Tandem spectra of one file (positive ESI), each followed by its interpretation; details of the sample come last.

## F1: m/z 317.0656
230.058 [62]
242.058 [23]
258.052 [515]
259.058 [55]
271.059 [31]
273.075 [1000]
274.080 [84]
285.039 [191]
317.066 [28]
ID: Composition C16H13O7+; not identified further. Retention time: 310 s.
Peaks:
  317.066 = C16H13O7+ precursor
  285.039 = C15H9O6+
  273.075 = C15H13O5+
  258.052 = C14H10O5+•

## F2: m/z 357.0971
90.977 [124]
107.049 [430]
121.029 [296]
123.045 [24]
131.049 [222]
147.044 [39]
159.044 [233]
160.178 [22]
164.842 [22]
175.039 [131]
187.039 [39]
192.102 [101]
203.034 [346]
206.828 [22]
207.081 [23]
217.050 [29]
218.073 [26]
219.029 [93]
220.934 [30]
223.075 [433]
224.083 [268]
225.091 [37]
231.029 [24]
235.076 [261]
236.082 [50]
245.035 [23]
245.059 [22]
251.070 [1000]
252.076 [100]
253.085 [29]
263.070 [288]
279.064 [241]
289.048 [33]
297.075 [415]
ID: Butyrolactone II, C19H16O7, [M+H]+, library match (level 2). SMILES COC(=O)C1(Cc2ccc(O)cc2)OC(=O)C(O)=C1c1ccc(O)cc1 Alternative with the same formula: COC(=O)C1(Cc2ccc(O)cc2)OC(=O)C(=O)C1c1ccc(O)cc1. (Lipids and lipid-like molecules > Fatty Acyls). Retention time: 313 s.
Peaks:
  297.075 = C17H13O5+
  279.064 = C17H11O4+
  263.070 = C17H11O3+
  253.085 = C16H13O3+
  251.070 = C16H11O3+
  235.076 = C16H11O2+
  231.029 = C12H7O5+
  225.091 = C15H13O2+
  224.083 = C15H12O2+•
  223.075 = C15H11O2+
  219.029 = C11H7O5+
  217.050 = C12H9O4+
  203.034 = C11H7O4+
  187.039 = C11H7O3+
  175.039 = C10H7O3+
  159.044 = C10H7O2+
  131.049 = C9H7O+
  121.029 = C7H5O2+
  107.049 = C7H7O+

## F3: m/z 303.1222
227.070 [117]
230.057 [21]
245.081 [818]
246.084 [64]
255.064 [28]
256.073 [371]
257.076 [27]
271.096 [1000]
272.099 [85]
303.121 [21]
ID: Level 4: C17H18O5 | [M+H]+. Retention time: 309 s.
Peaks:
  303.121 = C17H19O5+ precursor
  271.096 = C16H15O4+
  256.073 = C15H12O4+•
  245.081 = C14H13O4+
  227.070 = C14H11O3+

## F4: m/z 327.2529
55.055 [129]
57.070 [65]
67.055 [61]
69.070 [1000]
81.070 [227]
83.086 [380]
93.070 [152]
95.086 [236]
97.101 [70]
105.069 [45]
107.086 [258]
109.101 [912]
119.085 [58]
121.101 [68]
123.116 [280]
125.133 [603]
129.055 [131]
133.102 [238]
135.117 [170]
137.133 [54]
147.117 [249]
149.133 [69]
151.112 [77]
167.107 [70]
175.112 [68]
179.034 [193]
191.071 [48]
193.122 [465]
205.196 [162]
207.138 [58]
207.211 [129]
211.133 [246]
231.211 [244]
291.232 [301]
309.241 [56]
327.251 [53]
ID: Composition C19H35O4+; not identified further. Retention time: 319 s.
Peaks:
  327.251 = C19H35O4+ precursor
  291.232 = C19H31O2+
  231.211 = C17H27+
  211.133 = C12H19O3+
  207.211 = C15H27+
  205.196 = C15H25+
  175.112 = C12H15O+
  167.107 = C10H15O2+
  151.112 = C10H15O+
  149.133 = C11H17+
  147.117 = C11H15+
  137.133 = C10H17+
  135.117 = C10H15+
  133.102 = C10H13+
  129.055 = C6H9O3+
  125.133 = C9H17+
  123.116 = C9H15+
  121.101 = C9H13+
  119.085 = C9H11+
  109.101 = C8H13+
  107.086 = C8H11+
  105.069 = C8H9+
  97.101 = C7H13+
  95.086 = C7H11+
  93.070 = C7H9+
  83.086 = C6H11+
  81.070 = C6H9+
  69.070 = C5H9+
  67.055 = C5H7+
  57.070 = C4H9+
  55.055 = C4H7+

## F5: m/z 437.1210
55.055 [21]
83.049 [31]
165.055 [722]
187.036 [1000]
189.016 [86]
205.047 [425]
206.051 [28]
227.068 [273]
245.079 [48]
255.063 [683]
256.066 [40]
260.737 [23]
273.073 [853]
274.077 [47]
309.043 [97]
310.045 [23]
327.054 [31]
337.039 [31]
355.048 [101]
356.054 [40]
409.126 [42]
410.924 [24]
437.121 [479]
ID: Composition C22H22NaO8+; not identified further. Retention time: 317 s.
Peaks:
  437.121 = C22H22NaO8+ precursor
  409.126 = C21H22NaO7+
  273.073 = C13H14NaO5+
  255.063 = C13H12NaO4+
  245.079 = C12H14NaO4+
  227.068 = C12H12NaO3+
  205.047 = C9H10NaO4+
  189.016 = C8H6NaO4+
  187.036 = C9H8NaO3+
  165.055 = C9H9O3+

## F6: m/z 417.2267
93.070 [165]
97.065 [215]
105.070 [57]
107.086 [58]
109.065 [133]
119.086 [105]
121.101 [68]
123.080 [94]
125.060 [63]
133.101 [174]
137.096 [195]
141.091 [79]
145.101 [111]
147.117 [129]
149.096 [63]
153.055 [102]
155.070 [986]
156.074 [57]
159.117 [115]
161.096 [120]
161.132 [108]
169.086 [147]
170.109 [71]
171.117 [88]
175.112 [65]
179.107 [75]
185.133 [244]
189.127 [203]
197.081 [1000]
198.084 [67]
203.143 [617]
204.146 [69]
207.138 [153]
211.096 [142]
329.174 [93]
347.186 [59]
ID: Composition C24H33O6+; not identified further. Retention time: 306 s.
Peaks:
  347.186 = C20H27O5+
  329.174 = C20H25O4+
  211.096 = C11H15O4+
  207.138 = C13H19O2+
  203.143 = C14H19O+
  197.081 = C10H13O4+
  189.127 = C13H17O+
  185.133 = C14H17+
  179.107 = C11H15O2+
  175.112 = C12H15O+
  171.117 = C13H15+
  169.086 = C9H13O3+
  161.132 = C12H17+
  161.096 = C11H13O+
  159.117 = C12H15+
  155.070 = C8H11O3+
  153.055 = C8H9O3+
  149.096 = C10H13O+
  147.117 = C11H15+
  145.101 = C11H13+
  141.091 = C8H13O2+
  137.096 = C9H13O+
  133.101 = C10H13+
  125.060 = C7H9O2+
  123.080 = C8H11O+
  121.101 = C9H13+
  119.086 = C9H11+
  109.065 = C7H9O+
  107.086 = C8H11+
  105.070 = C8H9+
  97.065 = C6H9O+
  93.070 = C7H9+

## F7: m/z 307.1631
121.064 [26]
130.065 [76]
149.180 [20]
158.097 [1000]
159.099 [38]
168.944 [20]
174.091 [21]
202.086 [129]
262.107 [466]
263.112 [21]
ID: Composition C16H23N2O4+; not identified further. Retention time: 312 s.
Peaks:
  262.107 = C14H16NO4+
  202.086 = C12H12NO2+
  158.097 = C11H12N+
  130.065 = C9H8N+

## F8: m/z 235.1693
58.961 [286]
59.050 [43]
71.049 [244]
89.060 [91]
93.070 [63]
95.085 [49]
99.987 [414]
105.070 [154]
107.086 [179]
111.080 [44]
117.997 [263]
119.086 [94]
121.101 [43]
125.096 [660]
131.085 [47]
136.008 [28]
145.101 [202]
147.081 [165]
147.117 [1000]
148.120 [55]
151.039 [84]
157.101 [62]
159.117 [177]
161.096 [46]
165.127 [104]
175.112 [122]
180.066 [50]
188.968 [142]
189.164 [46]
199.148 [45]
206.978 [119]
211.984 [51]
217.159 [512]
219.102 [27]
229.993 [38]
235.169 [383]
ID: Composition C15H23O2+; not identified further. Retention time: 323 s.
Peaks:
  235.169 = C15H23O2+ precursor
  217.159 = C15H21O+
  199.148 = C15H19+
  189.164 = C14H21+
  175.112 = C12H15O+
  165.127 = C11H17O+
  161.096 = C11H13O+
  159.117 = C12H15+
  157.101 = C12H13+
  147.117 = C11H15+
  147.081 = C10H11O+
  145.101 = C11H13+
  131.085 = C10H11+
  125.096 = C8H13O+
  121.101 = C9H13+
  119.086 = C9H11+
  111.080 = C7H11O+
  107.086 = C8H11+
  105.070 = C8H9+
  95.085 = C7H11+
  93.070 = C7H9+
  71.049 = C4H7O+
  59.050 = C3H7O+

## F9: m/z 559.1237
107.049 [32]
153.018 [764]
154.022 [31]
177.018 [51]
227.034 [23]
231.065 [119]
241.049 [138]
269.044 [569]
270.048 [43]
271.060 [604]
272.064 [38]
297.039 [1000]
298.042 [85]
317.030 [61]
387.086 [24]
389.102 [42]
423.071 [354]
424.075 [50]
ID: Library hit: Garcinia biflavonoid 1; C30H22O11; [M+H]+; O=C1c2c(O)cc(O)c(C3C(=O)c4c(O)cc(O)cc4OC3c3ccc(O)cc3)c2OC(c2ccc(O)cc2)C1O. The spectrum does not separate it from O=C1C(O)c2c(O)cc(O)c(C3C(=O)c4c(O)cc(O)cc4OC3c3ccc(O)cc3)c2OC1c1ccc(O)cc1. (Phenylpropanoids and polyketides > Flavonoids). Retention time: 306 s.
Peaks:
  423.071 = C22H15O9+
  389.102 = C23H17O6+
  387.086 = C23H15O6+
  317.030 = C15H9O8+
  297.039 = C16H9O6+
  271.060 = C15H11O5+
  269.044 = C15H9O5+
  241.049 = C14H9O4+
  231.065 = C13H11O4+
  227.034 = C13H7O4+
  177.018 = C9H5O4+
  153.018 = C7H5O4+
  107.049 = C7H7O+

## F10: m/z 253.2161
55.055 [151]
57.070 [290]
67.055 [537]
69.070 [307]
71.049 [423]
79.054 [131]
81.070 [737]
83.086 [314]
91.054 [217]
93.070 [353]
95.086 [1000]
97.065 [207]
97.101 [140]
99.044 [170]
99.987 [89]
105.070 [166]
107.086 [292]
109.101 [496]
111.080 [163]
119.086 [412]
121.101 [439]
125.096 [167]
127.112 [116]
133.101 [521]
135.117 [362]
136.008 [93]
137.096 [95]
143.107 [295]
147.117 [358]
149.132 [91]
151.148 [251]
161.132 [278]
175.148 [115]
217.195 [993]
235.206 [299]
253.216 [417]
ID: Composition C16H29O2+; not identified further. Retention time: 310 s.
Peaks:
  253.216 = C16H29O2+ precursor
  235.206 = C16H27O+
  217.195 = C16H25+
  175.148 = C13H19+
  151.148 = C11H19+
  149.132 = C11H17+
  143.107 = C8H15O2+
  137.096 = C9H13O+
  135.117 = C10H15+
  133.101 = C10H13+
  127.112 = C8H15O+
  125.096 = C8H13O+
  121.101 = C9H13+
  119.086 = C9H11+
  111.080 = C7H11O+
  109.101 = C8H13+
  107.086 = C8H11+
  105.070 = C8H9+
  99.044 = C5H7O2+
  97.101 = C7H13+
  97.065 = C6H9O+
  95.086 = C7H11+
  93.070 = C7H9+
  91.054 = C7H7+
  83.086 = C6H11+
  81.070 = C6H9+
  79.054 = C6H7+
  71.049 = C4H7O+
  69.070 = C5H9+
  67.055 = C5H7+
  57.070 = C4H9+
  55.055 = C4H7+

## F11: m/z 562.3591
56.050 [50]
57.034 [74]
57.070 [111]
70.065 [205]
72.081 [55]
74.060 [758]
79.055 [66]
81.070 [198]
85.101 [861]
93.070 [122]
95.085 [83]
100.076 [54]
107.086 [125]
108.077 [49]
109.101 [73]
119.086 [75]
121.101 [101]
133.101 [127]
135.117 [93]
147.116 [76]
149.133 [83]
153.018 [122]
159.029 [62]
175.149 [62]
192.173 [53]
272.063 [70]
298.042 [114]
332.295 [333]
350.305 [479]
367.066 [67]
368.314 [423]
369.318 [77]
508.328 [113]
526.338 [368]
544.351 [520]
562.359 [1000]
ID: Composition C28H52NO10+; not identified further. Likely class: Carboxylic acids and derivatives. Retention time: 312 s.
Peaks:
  562.359 = C28H52NO10+ precursor
  544.351 = C28H50NO9+
  526.338 = C28H48NO8+
  508.328 = C28H46NO7+
  368.314 = C22H42NO3+
  350.305 = C22H40NO2+
  332.295 = C22H38NO+
  175.149 = C13H19+
  159.029 = C6H7O5+
  153.018 = C7H5O4+
  149.133 = C11H17+
  147.116 = C11H15+
  135.117 = C10H15+
  133.101 = C10H13+
  121.101 = C9H13+
  119.086 = C9H11+
  109.101 = C8H13+
  107.086 = C8H11+
  100.076 = C5H10NO+
  95.085 = C7H11+
  93.070 = C7H9+
  85.101 = C6H13+
  81.070 = C6H9+
  79.055 = C6H7+
  74.060 = C3H8NO+
  72.081 = C4H10N+
  70.065 = C4H8N+
  57.070 = C4H9+
  57.034 = C3H5O+
  56.050 = C3H6N+
Possible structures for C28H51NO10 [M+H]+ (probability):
  CCCCC(C)C(=O)C(CC(C)CC(O)CCCCCC(O)C(O)C(C)N)OC(=O)CC(CC(=O)O)C(=O)O: 0.08
  CCCCC(C)C(=O)C(CC(C)CC(O)CCCCC(O)CC(O)C(C)N)OC(=O)CC(CC(=O)O)C(=O)O (in silico): 0.04
  CCCCC(C)C(=O)C(CC(C)CCCCCCC(O)C(O)C(O)C(C)N)OC(=O)CC(CC(=O)O)C(=O)O (in silico): 0.03
  something else: 0.85

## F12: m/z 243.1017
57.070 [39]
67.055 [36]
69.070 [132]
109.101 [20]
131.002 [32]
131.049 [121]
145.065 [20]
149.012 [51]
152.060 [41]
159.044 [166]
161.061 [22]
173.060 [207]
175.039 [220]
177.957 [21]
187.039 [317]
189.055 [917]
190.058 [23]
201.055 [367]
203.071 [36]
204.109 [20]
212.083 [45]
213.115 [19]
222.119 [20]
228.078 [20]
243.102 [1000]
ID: Composition C15H15O3+; not identified further. Likely class: Coumarins and derivatives. Retention time: 320 s.
Peaks:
  243.102 = C15H15O3+ precursor
  201.055 = C12H9O3+
  189.055 = C11H9O3+
  187.039 = C11H7O3+
  175.039 = C10H7O3+
  173.060 = C11H9O2+
  159.044 = C10H7O2+
  131.049 = C9H7O+
  69.070 = C5H9+
  57.070 = C4H9+

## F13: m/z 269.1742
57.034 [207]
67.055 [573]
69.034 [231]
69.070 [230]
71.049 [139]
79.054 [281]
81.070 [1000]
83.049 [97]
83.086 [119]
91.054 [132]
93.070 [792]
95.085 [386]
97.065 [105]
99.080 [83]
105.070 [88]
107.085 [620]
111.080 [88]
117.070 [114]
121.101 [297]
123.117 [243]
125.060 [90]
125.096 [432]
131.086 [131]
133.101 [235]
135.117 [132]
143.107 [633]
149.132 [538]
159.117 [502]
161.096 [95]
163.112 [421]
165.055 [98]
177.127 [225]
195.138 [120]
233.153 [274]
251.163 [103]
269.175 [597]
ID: Composition C15H25O4+; not identified further. Retention time: 319 s.
Peaks:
  269.175 = C15H25O4+ precursor
  251.163 = C15H23O3+
  233.153 = C15H21O2+
  195.138 = C12H19O2+
  177.127 = C12H17O+
  163.112 = C11H15O+
  159.117 = C12H15+
  149.132 = C11H17+
  143.107 = C8H15O2+
  135.117 = C10H15+
  133.101 = C10H13+
  131.086 = C10H11+
  125.096 = C8H13O+
  125.060 = C7H9O2+
  123.117 = C9H15+
  121.101 = C9H13+
  117.070 = C9H9+
  111.080 = C7H11O+
  107.085 = C8H11+
  105.070 = C8H9+
  99.080 = C6H11O+
  97.065 = C6H9O+
  95.085 = C7H11+
  93.070 = C7H9+
  91.054 = C7H7+
  83.086 = C6H11+
  83.049 = C5H7O+
  81.070 = C6H9+
  79.054 = C6H7+
  71.049 = C4H7O+
  69.070 = C5H9+
  69.034 = C4H5O+
  67.055 = C5H7+
  57.034 = C3H5O+

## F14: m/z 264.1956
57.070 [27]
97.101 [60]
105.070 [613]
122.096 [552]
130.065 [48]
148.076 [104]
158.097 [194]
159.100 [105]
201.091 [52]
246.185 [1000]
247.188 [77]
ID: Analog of 3-hydroxytetradecanoyl phenethylamine (CCCCCCCCCCCC(O)CC(=O)NCCc1ccccc1); mass difference -84.0939, -C6H12. Likely C16H25NO2, observed as [M+H]+. Probably C6H12 fewer (shorter chain); the site is not known. The scaffold is a hypothesis. Retention time: 309 s.
Peaks:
  246.185 = C16H24NO+
  148.076 = C9H10NO+
  130.065 = C9H8N+
  122.096 = C8H12N+
  105.070 = C8H9+
  97.101 = C7H13+
  57.070 = C4H9+

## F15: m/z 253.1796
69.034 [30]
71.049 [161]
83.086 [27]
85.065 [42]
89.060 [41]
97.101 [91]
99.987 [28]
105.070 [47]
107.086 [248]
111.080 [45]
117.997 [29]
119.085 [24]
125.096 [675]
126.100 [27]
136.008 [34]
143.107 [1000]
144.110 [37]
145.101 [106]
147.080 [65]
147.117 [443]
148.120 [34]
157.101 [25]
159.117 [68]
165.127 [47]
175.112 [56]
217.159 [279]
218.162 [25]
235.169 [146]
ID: Likely formula C15H24O3 ([M+H]+, ion C15H25O3+). Retention time: 323 s.
Peaks:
  235.169 = C15H23O2+
  217.159 = C15H21O+
  175.112 = C12H15O+
  165.127 = C11H17O+
  159.117 = C12H15+
  147.117 = C11H15+
  143.107 = C8H15O2+
  125.096 = C8H13O+
  111.080 = C7H11O+
  107.086 = C8H11+
  105.070 = C8H9+
  97.101 = C7H13+
  85.065 = C5H9O+
  71.049 = C4H7O+

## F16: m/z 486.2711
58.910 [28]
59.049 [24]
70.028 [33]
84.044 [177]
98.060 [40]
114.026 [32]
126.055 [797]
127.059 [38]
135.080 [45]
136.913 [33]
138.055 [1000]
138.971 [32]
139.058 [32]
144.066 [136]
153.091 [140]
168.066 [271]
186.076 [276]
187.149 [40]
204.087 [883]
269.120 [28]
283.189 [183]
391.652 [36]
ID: Likely formula C24H39NO9 ([M+H]+, ion C24H40NO9+). Likely class: Organooxygen compounds. Retention time: 316 s.
Peaks:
  283.189 = C16H27O4+
  204.087 = C8H14NO5+
  187.149 = C14H19+
  186.076 = C8H12NO4+
  168.066 = C8H10NO3+
  153.091 = C9H13O2+
  144.066 = C6H10NO3+
  138.055 = C7H8NO2+
  135.080 = C9H11O+
  126.055 = C6H8NO2+
  84.044 = C4H6NO+

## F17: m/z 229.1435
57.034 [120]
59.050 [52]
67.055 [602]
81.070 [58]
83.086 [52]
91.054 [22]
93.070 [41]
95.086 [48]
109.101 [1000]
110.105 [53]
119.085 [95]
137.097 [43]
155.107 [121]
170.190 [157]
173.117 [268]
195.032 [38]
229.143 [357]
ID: Likely formula C12H20O4 ([M+H]+, ion C12H21O4+). Retention time: 320 s.
Peaks:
  229.143 = C12H21O4+ precursor
  173.117 = C9H17O3+
  155.107 = C9H15O2+
  137.097 = C9H13O+
  119.085 = C9H11+
  109.101 = C8H13+
  95.086 = C7H11+
  93.070 = C7H9+
  83.086 = C6H11+
  81.070 = C6H9+
  67.055 = C5H7+
  59.050 = C3H7O+
  57.034 = C3H5O+

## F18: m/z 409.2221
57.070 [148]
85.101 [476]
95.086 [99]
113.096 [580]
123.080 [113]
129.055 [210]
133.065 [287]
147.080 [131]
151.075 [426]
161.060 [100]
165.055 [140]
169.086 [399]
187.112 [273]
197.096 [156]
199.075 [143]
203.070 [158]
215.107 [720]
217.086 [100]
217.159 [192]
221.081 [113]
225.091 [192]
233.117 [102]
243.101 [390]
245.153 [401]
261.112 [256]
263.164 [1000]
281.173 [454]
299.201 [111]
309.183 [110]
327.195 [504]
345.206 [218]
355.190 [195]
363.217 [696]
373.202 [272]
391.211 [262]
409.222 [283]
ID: Likely formula C22H32O7 ([M+H]+, ion C22H33O7+). Retention time: 316 s.
Peaks:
  409.222 = C22H33O7+ precursor
  391.211 = C22H31O6+
  373.202 = C22H29O5+
  363.217 = C21H31O5+
  355.190 = C22H27O4+
  345.206 = C21H29O4+
  327.195 = C21H27O3+
  299.201 = C20H27O2+
  263.164 = C16H23O3+
  261.112 = C15H17O4+
  245.153 = C16H21O2+
  233.117 = C14H17O3+
  221.081 = C12H13O4+
  217.159 = C15H21O+
  217.086 = C13H13O3+
  215.107 = C14H15O2+
  203.070 = C12H11O3+
  199.075 = C13H11O2+
  197.096 = C14H13O+
  187.112 = C13H15O+
  169.086 = C9H13O3+
  165.055 = C9H9O3+
  161.060 = C10H9O2+
  151.075 = C9H11O2+
  147.080 = C10H11O+
  133.065 = C9H9O+
  129.055 = C6H9O3+
  123.080 = C8H11O+
  113.096 = C7H13O+
  95.086 = C7H11+
  85.101 = C6H13+
  57.070 = C4H9+
Possible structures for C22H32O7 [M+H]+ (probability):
  Trichodermatide A, CCCCCCC1OC23CCC(O)C4(O)OC5=C(C(=O)C(O)CC5)C(CC1O2)C34: 0.41
  something else: 0.59

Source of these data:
Mass spectrometer: Q-Exactive plus
Dose: concentration level 1
Run type: standard
Method: MS1 resolution 17K, TOP8
Material: NIH standard mixture
Title: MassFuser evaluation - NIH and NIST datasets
